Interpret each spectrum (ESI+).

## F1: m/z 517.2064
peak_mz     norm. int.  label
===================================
81.070      5           C6H9+
99.080      9           C6H11O+
149.023     100         C8H5O3+
167.034     3
217.086     11          C13H13O3+
235.097     26          C13H15O4+
265.107     12          C14H17O5+
283.117     11          C14H19O6+
351.181     7           C19H27O6+
383.113     12          C21H19O7+
401.124     15          C21H21O8+
401.230     3
481.185     5           C27H29O8+ (2 H2O lost)
499.197     21          C27H31O9+ (H2O lost)
Interpretation: Ion formula C27H33O10+; adduct and structure open. Confidence 0.94. RT = 4.9 min

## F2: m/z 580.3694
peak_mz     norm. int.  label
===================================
83.049      11          C5H7O+
99.080      14          C6H11O+
101.060     38          C5H9O2+
111.044     80          C6H7O2+
129.055     69          C6H9O3+
147.065     34          C6H11O4+
215.128     73          C11H19O4+
227.128     48          C12H19O4+
301.201     28          C16H29O5+
331.212     20          C17H31O6+
429.248     26
441.248     20
459.259     12
545.332     100         C28H49O10+ (H2O + NH3 lost)
Interpretation: Ion C28H54NO11+, likely [M+NH4]+ of C28H50O11; structure open. Confidence 0.99. RT = 5.0 min

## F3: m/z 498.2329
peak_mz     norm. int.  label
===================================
101.060     5           C5H9O2+
149.023     41          C8H5O3+
167.034     8           C8H7O4+
215.128     7           C11H19O4+
217.086     7           C13H13O3+
221.080     5           C12H13O4+
235.097     100         C13H15O4+
249.076     19          C13H13O5+
253.107     10          C13H17O5+
267.086     7           C13H15O6+
289.144     7           C17H21O4+
335.149     47          C18H23O6+
381.154     6           C19H25O8+
463.196     6           C24H31O9+ (H2O + NH3 lost)
Interpretation: Ion C24H36NO10+, likely [M+NH4]+ of C24H32O10; structure open. Confidence 0.95. RT = 5.0 min

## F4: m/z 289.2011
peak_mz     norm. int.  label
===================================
83.049      14          C5H7O+
95.085      9           C7H11+
101.060     78          C5H9O2+
107.086     12          C8H11+
111.044     100         C6H7O2+
119.085     10          C9H11+
121.100     9
129.055     84          C6H9O3+
135.080     15          C9H11O+
145.101     10          C11H13+
147.065     33          C6H11O4+
159.117     12          C12H15+
185.117     21          C10H17O3+
271.191     15          C15H27O4+ (H2O lost)
Interpretation: Ion C15H29O5+, likely [M+H]+ of C15H28O5; structure open. Confidence 0.92. RT = 5.1 min.
Candidates for C15H28O5 [M+H]+, with the chance of each: 6-(9-hydroxynonoxy)-6-oxohexanoic acid, O=C(O)CCCCC(=O)OCCCCCCCCCO: 0.37; other: 0.63

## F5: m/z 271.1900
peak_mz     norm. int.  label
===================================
81.070      4           C6H9+
83.049      20          C5H7O+
93.070      5           C7H9+
95.086      6           C7H11+
101.060     47          C5H9O2+
109.101     6           C8H13+
111.044     100         C6H7O2+
129.055     74          C6H9O3+
133.101     5           C10H13+
147.065     21          C6H11O4+
151.112     4           C10H15O+
185.117     13          C10H17O3+ (C5H10O lost)
230.248     9
271.190     69          precursor
Interpretation: Ion formula C15H27O4+; adduct and structure open. Confidence 1.00. RT = 5.1 min

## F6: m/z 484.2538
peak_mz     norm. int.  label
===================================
101.060     8           C5H9O2+
111.044     20          C6H7O2+
129.054     11          C6H9O3+
149.023     51          C8H5O3+
167.034     39          C8H7O4+
179.106     5           C11H15O2+
215.128     15          C11H19O4+
217.086     18          C13H13O3+
235.096     100         C13H15O4+
253.107     29          C13H17O5+
303.159     8           C18H23O4+
321.170     52          C18H25O5+
381.152     3
449.217     78          C24H33O8+ (H2O + NH3 lost)
Interpretation: Ion C24H38NO9+, likely [M+NH4]+ of C24H34O9; structure open. Confidence 0.96. RT = 5.1 min

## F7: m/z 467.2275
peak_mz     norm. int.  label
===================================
83.049      5           C5H7O+
101.060     12          C5H9O2+
111.044     24          C6H7O2+
129.054     12          C6H9O3+
149.023     81          C8H5O3+
167.034     44          C8H7O4+
179.107     4           C11H15O2+
215.128     13          C11H19O4+
217.086     23          C13H13O3+
235.096     100         C13H15O4+
253.107     35          C13H17O5+
303.159     6           C18H23O4+
321.170     45          C18H25O5+
449.217     45          C24H33O8+ (H2O lost)
Interpretation: Ion formula probably C24H35O9+. Another ion of the same compound would help confirm this. Confidence 0.81. RT = 5.1 min

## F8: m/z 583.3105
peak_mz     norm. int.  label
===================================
83.049      22          C5H7O+
99.080      28          C6H11O+
101.060     59          C5H9O2+
111.044     89          C6H7O2+
129.055     58          C6H9O3+
147.065     24          C6H11O4+
149.023     100         C8H5O3+
167.034     33          C8H7O4+
227.128     54          C12H19O4+
235.097     68          C13H15O4+
253.107     41          C13H17O5+
265.107     24          C14H17O5+
351.180     45          C19H27O6+
565.301     30          C30H45O10+ (H2O lost)
Interpretation: Precursor ion composition C30H47O11+; no structure assigned. RT = 5.1 min

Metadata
Organism listed for the study: Homo sapiens
Instrument: Q Exactive
Preparation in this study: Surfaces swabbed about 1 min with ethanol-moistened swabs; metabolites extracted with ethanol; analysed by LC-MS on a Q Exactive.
Setting: house
Material: surface swab
Extract: ethanol
Project: Homechem LCMS data
